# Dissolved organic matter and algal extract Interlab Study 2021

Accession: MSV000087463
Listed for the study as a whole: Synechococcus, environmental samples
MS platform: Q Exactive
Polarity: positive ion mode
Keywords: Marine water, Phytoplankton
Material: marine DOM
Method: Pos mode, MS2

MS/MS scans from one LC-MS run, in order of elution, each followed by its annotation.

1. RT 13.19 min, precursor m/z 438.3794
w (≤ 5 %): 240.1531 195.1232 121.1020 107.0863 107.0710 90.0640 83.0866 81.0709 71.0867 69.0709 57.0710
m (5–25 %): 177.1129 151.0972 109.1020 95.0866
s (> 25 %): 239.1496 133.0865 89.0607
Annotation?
Ion C23H52NO6+, likely [M+NH4]+ of C23H48O6; structure open. Estimated probability 0.95.
Ranked candidates for C23H48O6 [M+NH4]+: 2-[2-[2-[2-(2-tridecoxyethoxy)ethoxy]ethoxy]ethoxy]ethanol, CCCCCCCCCCCCCOCCOCCOCCOCCOCCO, p=0.30; not listed, p=0.70

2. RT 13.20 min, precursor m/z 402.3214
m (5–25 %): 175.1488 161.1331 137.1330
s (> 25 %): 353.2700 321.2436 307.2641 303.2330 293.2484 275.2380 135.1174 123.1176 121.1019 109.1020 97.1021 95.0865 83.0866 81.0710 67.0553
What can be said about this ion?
Ion C22H44NO5+, likely [M+NH4]+ of C22H40O5; structure open. Estimated probability 0.97.

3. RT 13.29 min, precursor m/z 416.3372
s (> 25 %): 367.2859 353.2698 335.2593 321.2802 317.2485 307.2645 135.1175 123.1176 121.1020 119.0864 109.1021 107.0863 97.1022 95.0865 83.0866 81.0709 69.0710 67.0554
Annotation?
Ion C23H46NO5+, likely [M+NH4]+ of C23H42O5; structure open. Estimated probability 0.97.

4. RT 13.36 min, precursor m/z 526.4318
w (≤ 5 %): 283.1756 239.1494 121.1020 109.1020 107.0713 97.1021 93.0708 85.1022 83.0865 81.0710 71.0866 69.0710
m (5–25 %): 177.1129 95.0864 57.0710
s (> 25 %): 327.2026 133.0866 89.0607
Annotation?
Ion C27H60NO8+, likely [M+NH4]+ of C27H56O8; structure open. Estimated probability 0.95.
Ranked candidates for C27H56O8 [M+NH4]+: CCCCCCCCCCCCCOCCOCCOCCOCCOCCOCCOCCO, p=0.19; CCCCCCCCCCCC(C)OCCOCCOCCOCCOCCOCCOCCO (in silico), p=0.10; not listed, p=0.71

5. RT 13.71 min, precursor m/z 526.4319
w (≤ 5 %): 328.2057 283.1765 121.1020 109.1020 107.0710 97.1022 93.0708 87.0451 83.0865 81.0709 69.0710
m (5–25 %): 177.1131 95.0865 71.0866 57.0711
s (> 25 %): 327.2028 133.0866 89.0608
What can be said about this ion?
Ion C27H60NO8+, likely [M+NH4]+ of C27H56O8; structure open. Estimated probability 0.95.
Ranked candidates for C27H56O8 [M+NH4]+: CCCCCCCCCCCCCOCCOCCOCCOCCOCCOCCOCCO, p=0.19; CCCCCCCCCCCC(C)OCCOCCOCCOCCOCCOCCOCCO (in silico), p=0.10; not listed, p=0.71

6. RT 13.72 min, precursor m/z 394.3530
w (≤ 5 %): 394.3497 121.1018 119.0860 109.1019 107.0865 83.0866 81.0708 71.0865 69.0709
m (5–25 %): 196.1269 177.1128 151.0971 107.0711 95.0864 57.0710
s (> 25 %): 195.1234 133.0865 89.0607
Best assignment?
Ion C21H48NO5+, likely [M+NH4]+ of C21H44O5; structure open. Estimated probability 0.96.
Ranked candidates for C21H44O5 [M+NH4]+: 2-[2-[2-(2-tridecoxyethoxy)ethoxy]ethoxy]ethanol, CCCCCCCCCCCCCOCCOCCOCCOCCO, p=0.13; 2-[2-[2-(2-tridecan-7-yloxyethoxy)ethoxy]ethoxy]ethanol, CCCCCCC(CCCCCC)OCCOCCOCCOCCO, p=0.06; CCCCCCCCCCCC(C)OCCOCCOCCOCCO (in silico), p=0.04; not listed, p=0.77

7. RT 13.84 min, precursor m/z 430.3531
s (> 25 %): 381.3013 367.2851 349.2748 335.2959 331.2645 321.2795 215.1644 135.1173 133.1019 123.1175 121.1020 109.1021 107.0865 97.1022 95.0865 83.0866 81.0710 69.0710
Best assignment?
Ion C24H48NO5+, likely [M+NH4]+ of C24H44O5; structure open. Estimated probability 0.98.

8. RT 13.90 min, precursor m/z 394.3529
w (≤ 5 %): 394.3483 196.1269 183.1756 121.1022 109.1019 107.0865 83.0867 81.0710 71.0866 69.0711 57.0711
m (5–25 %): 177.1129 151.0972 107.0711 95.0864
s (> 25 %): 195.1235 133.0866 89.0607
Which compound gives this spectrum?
Ion C21H48NO5+, likely [M+NH4]+ of C21H44O5; structure open. Estimated probability 0.96.
Ranked candidates for C21H44O5 [M+NH4]+: 2-[2-[2-(2-tridecoxyethoxy)ethoxy]ethoxy]ethanol, CCCCCCCCCCCCCOCCOCCOCCOCCO, p=0.13; 2-[2-[2-(2-tridecan-7-yloxyethoxy)ethoxy]ethoxy]ethanol, CCCCCCC(CCCCCC)OCCOCCOCCOCCO, p=0.06; CCCCCCCCCCCC(C)OCCOCCOCCOCCO (in silico), p=0.04; not listed, p=0.77

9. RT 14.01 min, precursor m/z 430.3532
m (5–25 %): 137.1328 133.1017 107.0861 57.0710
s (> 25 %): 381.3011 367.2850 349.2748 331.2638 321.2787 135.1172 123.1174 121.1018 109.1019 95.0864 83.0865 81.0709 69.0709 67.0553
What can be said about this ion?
Ion C24H48NO5+, likely [M+NH4]+ of C24H44O5; structure open. Estimated probability 0.99.

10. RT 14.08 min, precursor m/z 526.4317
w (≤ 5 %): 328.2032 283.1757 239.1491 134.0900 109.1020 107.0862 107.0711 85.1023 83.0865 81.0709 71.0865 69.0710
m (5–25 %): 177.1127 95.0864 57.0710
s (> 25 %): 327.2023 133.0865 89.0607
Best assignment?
Ion C27H60NO8+, likely [M+NH4]+ of C27H56O8; structure open. Likely class: Organooxygen compounds. Estimated probability 0.96.
Ranked candidates for C27H56O8 [M+NH4]+: CCCCCCCCCCCCCOCCOCCOCCOCCOCCOCCOCCO, p=0.19; CCCCCCCCCCCC(C)OCCOCCOCCOCCOCCOCCOCCO (in silico), p=0.10; not listed, p=0.71

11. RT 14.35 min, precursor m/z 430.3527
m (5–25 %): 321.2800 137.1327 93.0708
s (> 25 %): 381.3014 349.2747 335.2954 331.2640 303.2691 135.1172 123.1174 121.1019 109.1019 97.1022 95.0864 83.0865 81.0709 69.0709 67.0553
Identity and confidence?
Ion C24H48NO5+, likely [M+NH4]+ of C24H44O5; structure open. Estimated probability 0.97.

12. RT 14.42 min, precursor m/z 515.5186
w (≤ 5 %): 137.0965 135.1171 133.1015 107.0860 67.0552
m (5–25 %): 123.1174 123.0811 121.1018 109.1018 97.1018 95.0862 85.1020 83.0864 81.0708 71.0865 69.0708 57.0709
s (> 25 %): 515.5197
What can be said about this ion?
Level 4: C31H66N2O3 | [M+H]+.
